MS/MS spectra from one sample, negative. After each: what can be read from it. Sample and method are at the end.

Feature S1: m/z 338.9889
78.9587,489 (O3P-)
96.9693,1000 (H2O4P-)
138.9800,36
158.9253,32
176.9357,35
241.0118,59 (C6H10O8P- (H3PO4 lost))
338.9890,59 (C6H13O12P2- precursor)
Annotation: C6H13O12P2-; most likely C6H14O12P2 as [M-H]-. No structure assigned. Likely class: Organooxygen compounds. (p = 0.99). It comes off at 3.5 min. Collision energy 35.
Ranked candidates for C6H14O12P2 [M-H]-: Fosfructose, O=P(O)(O)OCC1OC(O)(COP(=O)(O)O)C(O)C1O: 30% | 1,6-di-O-phosphono-fructose, O=C(COP(=O)(O)O)C(O)C(O)C(O)COP(=O)(O)O: 14% | Fructose 2,6-bisphosphate, O=P(O)(O)OCC1OC(CO)(OP(=O)(O)O)C(O)C1O: 13% | other: 43%

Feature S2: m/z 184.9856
78.9587,1000 (O3P- (C3H6O4 lost))
96.9693,666 (H2O4P- (C3H4O3 lost))
99.9256,90
116.9282,467
138.9877,38
Annotation: C3H6O7P-; most likely C3H7O7P as [M-H]-. No structure assigned. (p = 0.99). It comes off at 3.6 min. Collision energy 35.
Ranked candidates for C3H7O7P [M-H]-: 2-phosphoglyceric acid, O=C(O)C(CO)OP(=O)(O)O: 34% | 3-phosphoglyceric acid, O=C(O)C(O)COP(=O)(O)O: 30% | phosphono 2,3-dihydroxypropanoate, O=C(OP(=O)(O)O)C(O)CO: 4% | other: 32%

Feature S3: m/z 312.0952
134.0469,1000 (C5H4N5- (C6H10O6 lost))
Annotation: Composition C11H14N5O6-; not identified further. (p = 0.99). It comes off at 3.6 min. Collision energy 35.
Ranked candidates for C10H13N5O4 [M+HCOO]-: Adenosine, Nc1ncnc2c1ncn2C1OC(CO)C(O)C1O: 30% | other: 70%

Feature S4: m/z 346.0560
78.9587,1000 (O3P-)
96.9693,177 (H2O4P-)
134.0469,283 (C5H4N5-)
211.0010,531 (C5H8O7P- (C5H5N5 lost))
346.0557,65 (C10H13N5O7P- precursor)
Annotation: Composition C10H13N5O7P-; not identified further. Likely class: Purine nucleotides. (p = 1.00). It comes off at 3.6 min. Collision energy 35.

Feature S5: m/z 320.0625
86.0245,61 (C3H4NO2-)
110.0244,1000 (C5H4NO2-)
111.0084,103 (C5H3O3-)
128.0350,235 (C5H6NO3- (C6H8O7 lost))
240.0511,196 (C10H10NO6- (CH4O4 lost))
Annotation: C11H14NO10-; most likely C11H15NO10 as [M-H]-. No structure assigned. Likely class: Carboxylic acids and derivatives. (p = 1.00). It comes off at 3.6 min. Collision energy 35.
Ranked candidates for C11H15NO10 [M-H]-: O=C(O)CCC(NC(=O)CC(O)(CC(=O)O)C(=O)O)C(=O)O: 47% | O=C(O)CCC(NC(=O)C(O)(CC(=O)O)CC(=O)O)C(=O)O: 30% | other: 23%

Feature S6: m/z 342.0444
57.0106,48
75.0085,103 (C2H3O3-)
93.9663,54
96.9691,66
111.0084,120 (C5H3O3-)
148.0374,70 (C6H7NNaO2- (C5H6O8 lost))
148.0875,48
166.0482,1000 (C6H9NNaO3- (C5H4O7 lost))
168.0273,242 (C5H7NNaO4- (C6H6O6 lost))
194.0430,771 (C7H9NNaO4- (C4H4O6 lost))
220.0224,101 (C8H7NNaO5- (C3H6O5 lost))
238.0331,616 (C8H9NNaO6- (C3H4O4 lost))
297.7638,53
342.0441,243 (C11H13NNaO10- precursor)
Annotation: C11H13NNaO10-; most likely C11H15NO10 as [M+Na-2H]-. No structure assigned. Likely class: Carboxylic acids and derivatives. Another ion of the same compound would help confirm this. (p = 0.93). It comes off at 3.6 min. Collision energy 35.

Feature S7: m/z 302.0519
57.9755,66
89.0273,53
106.9581,52
107.0572,55
110.0244,1000 (C5H4NO2- (C6H8O7 lost))
114.8792,58
128.0350,195 (C5H6NO3- (C6H6O6 lost))
231.8108,55
240.0513,80 (C10H10NO6- (CH2O3 lost))
251.7369,53
Annotation: C11H12NO9-; most likely C11H13NO9 as [M-H]-. No structure assigned. Likely class: Carboxylic acids and derivatives. (p = 0.95). It comes off at 3.6 min. Collision energy 35.
Ranked candidates for C11H13NO9 [M-H]-: O=C(O)CCC(C(=O)O)N1C(=O)CC(O)(CC(=O)O)C1=O: 12% | O=C(O)C=C(CC(=O)NC(CCC(=O)O)C(=O)O)C(=O)O (in silico): 11% | other: 77%

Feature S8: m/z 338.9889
78.9587,457 (O3P-)
96.9693,1000 (H2O4P-)
158.9250,51
176.9358,32
241.0117,58 (C6H10O8P- (H3PO4 lost))
338.9878,57 (C6H13O12P2- precursor)
Annotation: C6H13O12P2-; most likely C6H14O12P2 as [M-H]-. No structure assigned. Likely class: Organooxygen compounds. (p = 0.99). It comes off at 3.6 min. Collision energy 35.
Ranked candidates for C6H14O12P2 [M-H]-: Fosfructose, O=P(O)(O)OCC1OC(O)(COP(=O)(O)O)C(O)C1O: 30% | 1,6-di-O-phosphono-fructose, O=C(COP(=O)(O)O)C(O)C(O)C(O)COP(=O)(O)O: 14% | Fructose 2,6-bisphosphate, O=P(O)(O)OCC1OC(CO)(OP(=O)(O)O)C(O)C1O: 13% | other: 43%

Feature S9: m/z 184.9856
78.9587,1000 (O3P- (C3H6O4 lost))
96.9693,692 (H2O4P- (C3H4O3 lost))
99.9254,47
116.9282,432
184.9855,33 (C3H6O7P- precursor)
Annotation: Composition C3H6O7P-; not identified further. (p = 1.00). It comes off at 3.6 min. Collision energy 35.

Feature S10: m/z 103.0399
57.0343,86 (C3H5O- (CH2O2 lost))
58.9071,34
59.0135,1000 (C2H3O2- (C2H4O lost))
103.0400,147 (C4H7O3- precursor)
Annotation: Composition C4H7O3-; not identified further. (p = 0.92). It comes off at 3.7 min. Collision energy 35.

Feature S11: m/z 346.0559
78.9587,1000 (O3P-)
96.9692,173 (H2O4P-)
134.0468,332 (C5H4N5-)
211.0012,448
346.0555,80 (C10H13N5O7P- precursor)
Annotation: Composition C10H13N5O7P-; not identified further. Likely class: Purine nucleotides. (p = 1.00). It comes off at 3.7 min. Collision energy 35.

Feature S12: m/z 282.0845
51.9341,75
75.0291,70
108.0199,77 (C4H2N3O- (C6H10N2O4 lost))
116.9276,62
133.0151,380
150.0418,1000 (C5H4N5O- (C5H8O4 lost))
214.2221,76
255.8151,70
282.0846,133 (C10H12N5O5- precursor)
Annotation: C10H12N5O5-; most likely C10H13N5O5 as [M-H]-. No structure assigned. (p = 0.92). It comes off at 3.7 min. Collision energy 35.

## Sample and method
Organism: Homo sapiens
MS platform: Thermo Fusion Tribrid Orbitrap
Study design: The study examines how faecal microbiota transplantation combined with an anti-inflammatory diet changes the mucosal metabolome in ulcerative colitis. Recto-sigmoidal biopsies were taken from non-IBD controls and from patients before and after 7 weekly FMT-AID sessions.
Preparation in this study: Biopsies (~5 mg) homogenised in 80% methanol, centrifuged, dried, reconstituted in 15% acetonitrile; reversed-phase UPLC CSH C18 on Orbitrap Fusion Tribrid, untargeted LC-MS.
This injection: clinical group: non-IBD control; treatment: none (non-IBD control); material: colon biopsy; factor: Control
Project: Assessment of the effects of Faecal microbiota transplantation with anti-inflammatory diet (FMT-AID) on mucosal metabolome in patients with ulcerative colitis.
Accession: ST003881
